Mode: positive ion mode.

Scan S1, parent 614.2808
[105.034,1000] <C7H5O+>,[249.075,184] <C13H13O5+>,[267.086,173] <C13H15O6+>,[81.034,153] <C5H5O+>,[97.029,116] <C5H5O2+>,[109.029,88] <C6H5O2+>,[85.029,77] <C4H5O2+>,[123.044,75] <C7H7O2+>,[127.039,75] <C6H7O3+>,[69.034,69] <C4H5O+>,[95.050,59] <C6H7O+>,[79.055,51] <C6H7+>,[53.039,42] <C4H5+>
Assignment: Likely formula C29H40O13 ([M+NH4]+, ion C29H44NO13+). CE 27.5.

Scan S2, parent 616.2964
[105.034,1000] <C7H5O+>,[153.127,263] <C10H17O+>,[267.086,247] <C13H15O6+>,[249.075,222] <C13H13O5+>,[81.034,144] <C5H5O+>,[81.070,135] <C6H9+>,[135.117,113] <C10H15+>,[109.029,107] <C6H5O2+>,[93.070,102] <C7H9+>,[97.029,100] <C5H5O2+>,[123.044,97] <C7H7O2+>,[85.029,96] <C4H5O2+>,[71.050,90] <C4H7O+>,[107.086,88] <C8H11+>,[79.055,81] <C6H7+>,[127.039,71] <C6H7O3+>,[69.034,70] <C4H5O+>,[95.050,64] <C6H7O+>
Assignment: Likely formula C29H42O13 ([M+NH4]+, ion C29H46NO13+). CE 27.5.

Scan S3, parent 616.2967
[105.034,1000] <C7H5O+>,[249.075,193] <C13H13O5+>,[267.086,193] <C13H15O6+>,[107.086,159] <C8H11+>,[93.070,152] <C7H9+>,[81.034,150] <C5H5O+>,[123.044,96] <C7H7O2+>,[97.029,92] <C5H5O2+>,[85.029,91] <C4H5O2+>,[109.029,89] <C6H5O2+>,[135.117,79] <C10H15+>,[69.034,77] <C4H5O+>,[79.055,73] <C6H7+>,[95.050,70] <C6H7O+>,[127.039,61] <C6H7O3+>,[91.055,46] <C7H7+>
Assignment: Likely formula C29H42O13 ([M+NH4]+, ion C29H46NO13+). CE 27.5.

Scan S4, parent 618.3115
[105.034,1000] <C7H5O+>,[267.086,220] <C13H15O6+>,[249.075,189] <C13H13O5+>,[81.034,158] <C5H5O+>,[123.044,103] <C7H7O2+>,[109.029,94] <C6H5O2+>,[97.029,90] <C5H5O2+>,[99.081,85] <C6H11O+>,[85.029,77] <C4H5O2+>,[127.039,69] <C6H7O3+>,[69.034,66] <C4H5O+>,[71.086,57] <C5H11+>,[79.055,52] <C6H7+>,[95.049,49] <C6H7O+>,[53.039,33],[173.153,33]
Assignment: Likely formula C29H44O13 ([M+NH4]+, ion C29H48NO13+). CE 27.5.

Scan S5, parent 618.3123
[105.034,1000] <C7H5O+>,[267.086,166],[81.034,162] <C5H5O+>,[249.075,154] <C13H13O5+>,[81.070,139] <C6H9+>,[95.086,126] <C7H11+>,[85.029,120] <C4H5O2+>,[85.065,118] <C5H9O+>,[123.044,114] <C7H7O2+>,[173.153,97] <C10H21O2+>,[97.029,91] <C5H5O2+>,[69.034,88] <C4H5O+>,[109.029,86] <C6H5O2+>,[155.143,86] <C10H19O+>,[79.055,84] <C6H7+>,[127.039,75] <C6H7O3+>,[95.049,72] <C6H7O+>,[93.070,54] <C7H9+>
Assignment: Likely formula C29H44O13 ([M+NH4]+, ion C29H48NO13+). CE 27.5.

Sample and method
Species named by the depositors: Prunus persica
Acquired on: Q Exactive
Title: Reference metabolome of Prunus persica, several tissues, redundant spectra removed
